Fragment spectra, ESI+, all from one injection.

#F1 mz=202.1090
{"data": [[68.050, 3], [79.029, 11, "C4H3N2+"], [93.045, 8, "C5H5N2+"], [95.060, 4, "C5H7N2+"], [96.044, 4], [120.056, 21, "C6H6N3+"], [121.064, 8], [121.966, 13], [122.071, 4, "C6H8N3+"], [128.144, 37], [129.147, 4], [134.072, 6, "C7H8N3+"], [136.087, 4], [160.074, 3], [161.013, 7], [161.082, 100, "C8H9N4+"], [162.078, 4, "C7H8N5+"], [162.085, 7], [162.993, 4], [175.098, 4, "C9H11N4+"], [178.988, 5], [179.007, 10], [179.024, 8], [179.093, 15], [180.002, 4], [181.003, 6], [189.020, 3], [202.109, 36, "C10H12N5+ (precursor)"]]}
-> The ion is C10H12N5+. Retention time: 493 s.

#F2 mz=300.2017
{"data": [[57.070, 9, "C4H9+"], [69.070, 7, "C5H9+"], [71.086, 9, "C5H11+"], [81.070, 7, "C6H9+"], [83.086, 6, "C6H11+"], [89.060, 100, "C4H9O2+ (piece *CCOCCO)"], [95.086, 6, "C7H11+"], [109.101, 5, "C8H13+"], [130.176, 4], [133.086, 46, "C6H13O3+ (piece *CCOCCOCCO)"], [148.842, 5], [155.149, 4], [164.930, 5], [173.912, 4], [177.112, 9], [186.912, 5], [188.111, 4], [197.891, 18], [200.780, 4], [208.883, 5], [215.901, 7], [235.870, 8], [236.878, 5], [236.919, 8], [253.881, 14], [283.176, 31, "C12H27O7+"], [284.179, 5], [288.269, 5]]}
-> Best structure, with high confidence: Hexaethylene glycol, OCCOCCOCCOCCOCCOCCO (C12H26O7, [M+NH4]+). Likely class: Organooxygen compounds. Retention time: 505 s.
Possible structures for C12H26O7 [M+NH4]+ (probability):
- Hexaethylene glycol, OCCOCCOCCOCCOCCOCCO: 90%
- something else: 10%

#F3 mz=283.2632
{"data": [[55.055, 18, "C4H7+"], [57.070, 50, "C4H9+"], [67.055, 13, "C5H7+"], [69.070, 32, "C5H9+"], [71.086, 31, "C5H11+"], [73.029, 21, "C3H5O2+"], [81.070, 42, "C6H9+"], [83.086, 28, "C6H11+"], [85.101, 15, "C6H13+"], [89.060, 100], [93.070, 20, "C7H9+"], [95.086, 38, "C7H11+"], [97.065, 12, "C6H9O+"], [97.101, 30, "C7H13+"], [107.086, 12, "C8H11+"], [109.101, 25, "C8H13+"], [111.081, 14, "C7H11O+"], [111.117, 10, "C8H15+"], [121.102, 30, "C9H13+"], [125.097, 14, "C8H13O+"], [133.086, 47], [135.117, 29, "C10H15+"], [139.112, 17, "C9H15O+"], [149.133, 20, "C11H17+"], [153.128, 14, "C10H17O+"], [177.113, 10], [239.149, 12], [247.243, 20, "C18H31+"]]}
-> The ion is C18H35O2+. Retention time: 478 s.

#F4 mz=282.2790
{"data": [[55.055, 11, "C4H7+"], [57.070, 20, "C4H9+"], [60.045, 20, "C2H6NO+"], [67.055, 3, "C5H7+"], [69.070, 33, "C5H9+"], [71.086, 17, "C5H11+"], [73.029, 4], [81.070, 9, "C6H9+"], [83.086, 28, "C6H11+"], [85.101, 12, "C6H13+"], [87.044, 4], [89.060, 16], [90.977, 14], [95.085, 4, "C7H11+"], [97.101, 28, "C7H13+"], [98.105, 3], [107.086, 3, "C8H11+"], [111.117, 12, "C8H15+"], [121.101, 5, "C9H13+"], [125.096, 3, "C8H13O+"], [125.133, 6, "C9H17+"], [133.086, 9], [135.117, 4, "C10H15+"], [239.149, 3], [240.269, 34, "C16H34N+"], [241.272, 4], [247.242, 4, "C18H31+"], [282.279, 100, "C18H36NO+ (precursor)"]]}
-> The ion is C18H36NO+. Retention time: 499 s.
Possible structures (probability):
- N-[(E)-hexadec-2-enyl]acetamide, CCCCCCCCCCCCCC=CCNC(C)=O as [M+H]+: 44%
- N-[(2S,3R)-3-hydroxyhexadecan-2-yl]acetamide, CCCCCCCCCCCCCC(O)C(C)NC(C)=O as [M+H-H2O]+: 8%
- something else: 48%

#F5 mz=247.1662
{"data": [[124.087, 100, "C6H10N3+"], [125.090, 4], [137.082, 10, "C6H9N4+"], [148.087, 5, "C8H10N3+"], [161.082, 20, "C8H9N4+"], [165.077, 2], [165.114, 2], [179.093, 18], [202.109, 3], [205.120, 3], [206.140, 3], [220.119, 5], [247.166, 3, "C12H19N6+ (precursor)"]]}
-> The ion is C12H19N6+. Retention time: 492 s.

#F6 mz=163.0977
{"data": [[54.034, 39, "C3H4N+"], [67.029, 2], [68.050, 3], [80.037, 10], [81.045, 40, "C4H5N2+"], [82.053, 45], [83.056, 2], [83.060, 3], [95.060, 10, "C5H7N2+"], [97.076, 18, "C5H9N2+"], [107.060, 2], [120.056, 3], [121.064, 8], [121.076, 6, "C7H9N2+"], [122.071, 100, "C6H8N3+"], [123.075, 6], [123.079, 41, "C6H9N3+•"], [124.083, 3], [124.087, 3], [136.087, 48, "C7H10N3+"], [137.091, 4], [140.082, 8], [148.087, 2], [163.098, 79, "C8H11N4+ (precursor)"]]}
-> The ion is C8H11N4+. Retention time: 482 s.

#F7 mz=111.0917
{"data": [[54.034, 6, "C3H4N+"], [56.050, 6, "C3H6N+"], [58.053, 3], [58.066, 2, "C3H8N+"], [59.061, 2, "C2H7N2+"], [68.050, 13, "C4H6N+"], [69.045, 26, "C3H5N2+"], [70.029, 5], [70.053, 10], [70.065, 39, "C4H8N+"], [71.037, 3], [71.061, 17, "C3H7N2+"], [81.045, 7, "C4H5N2+"], [82.065, 2, "C5H8N+"], [83.060, 13, "C4H7N2+"], [84.081, 4, "C5H10N+"], [85.076, 5, "C4H9N2+"], [88.004, 5], [89.002, 2], [93.045, 3], [94.065, 5, "C6H8N+"], [95.060, 10, "C5H7N2+"], [96.056, 1], [96.068, 2], [97.009, 1], [97.076, 2, "C5H9N2+"], [109.076, 4], [111.092, 100, "C6H11N2+ (precursor)"]]}
-> The ion is C6H11N2+. Retention time: 475 s.

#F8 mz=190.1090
{"data": [[66.034, 5, "C4H4N+"], [67.029, 89, "C3H3N2+"], [68.033, 3], [68.050, 2], [80.050, 9, "C5H6N+"], [81.045, 3], [83.061, 2], [85.040, 5], [97.076, 2], [107.060, 26, "C6H7N2+"], [108.056, 8, "C5H6N3+"], [108.064, 4], [109.076, 3], [110.071, 3], [122.072, 3], [124.087, 7, "C6H10N3+"], [132.056, 2], [141.054, 3], [148.087, 23, "C8H10N3+"], [148.996, 3], [149.082, 100, "C7H9N4+"], [150.086, 7], [150.103, 3], [167.007, 2], [173.082, 3], [190.109, 8, "C9H12N5+ (precursor)"]]}
-> The ion is C9H12N5+. Retention time: 483 s.

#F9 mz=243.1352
{"data": [[56.050, 3], [68.050, 4, "C4H6N+"], [81.045, 4], [91.890, 3], [95.060, 3], [97.076, 4], [107.967, 3], [120.056, 8, "C6H6N3+"], [122.072, 4], [134.072, 4, "C7H8N3+"], [136.088, 3], [137.083, 3], [149.083, 4], [150.103, 3], [161.082, 84, "C8H9N4+"], [162.086, 7], [163.098, 7, "C8H11N4+"], [175.034, 3], [175.098, 4], [176.094, 3], [179.093, 31], [202.109, 100, "C10H12N5+"], [203.113, 6], [204.124, 3], [220.119, 48], [221.123, 4], [227.104, 3], [243.135, 16, "C12H15N6+ (precursor)"]]}
-> The ion is C12H15N6+. This ion alone may not settle the call. Retention time: 488 s.

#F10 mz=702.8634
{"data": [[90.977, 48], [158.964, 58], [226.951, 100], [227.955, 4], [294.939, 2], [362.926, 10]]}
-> No annotation. Retention time: 496 s.

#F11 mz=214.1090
{"data": [[80.037, 8], [81.045, 10, "C4H5N2+"], [91.029, 14, "C5H3N2+"], [92.037, 7], [93.045, 7, "C5H5N2+"], [97.076, 8, "C5H9N2+"], [107.060, 7, "C6H7N2+"], [120.056, 6, "C6H6N3+"], [122.072, 7, "C6H8N3+"], [132.056, 56, "C7H6N3+"], [133.059, 5], [133.064, 24, "C7H7N3+•"], [134.072, 18, "C7H8N3+"], [136.087, 8, "C7H10N3+"], [146.071, 11, "C8H8N3+"], [147.067, 6, "C7H7N4+"], [148.087, 6, "C8H10N3+"], [161.083, 5, "C8H9N4+"], [165.054, 6], [172.075, 6], [173.082, 88, "C9H9N4+"], [174.090, 100, "C9H10N4+•"], [175.099, 19, "C9H11N4+"], [187.098, 9, "C10H11N4+"], [188.106, 13, "C10H12N4+•"], [192.020, 7], [200.093, 5, "C10H10N5+"], [214.109, 51, "C11H12N5+ (precursor)"]]}
-> The ion is C11H12N5+. Retention time: 487 s.

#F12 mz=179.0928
{"data": [[56.050, 5, "C3H6N+"], [68.050, 8, "C4H6N+"], [70.065, 5, "C4H8N+"], [73.029, 7], [81.045, 13, "C4H5N2+"], [83.060, 4], [95.060, 23, "C5H7N2+"], [96.056, 8, "C4H6N3+"], [97.076, 10, "C5H9N2+"], [109.076, 4, "C6H9N2+"], [110.071, 11, "C5H8N3+"], [111.092, 6, "C6H11N2+"], [112.087, 8, "C5H10N3+"], [120.056, 6, "C6H6N3+"], [121.076, 4], [122.071, 9, "C6H8N3+"], [124.087, 6, "C6H10N3+"], [136.087, 13, "C7H10N3+"], [137.082, 100, "C6H9N4+"], [137.108, 5], [138.067, 5, "C6H8N3O+"], [138.086, 7], [138.103, 16], [139.098, 7], [161.082, 12, "C8H9N4+"], [162.102, 5], [163.098, 6], [179.093, 20, "C8H11N4O+ (precursor)"]]}
-> The ion is C8H11N4O+. Retention time: 491 s.

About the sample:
Organism: Homo sapiens
Mass spectrometer: Q Exactive
Study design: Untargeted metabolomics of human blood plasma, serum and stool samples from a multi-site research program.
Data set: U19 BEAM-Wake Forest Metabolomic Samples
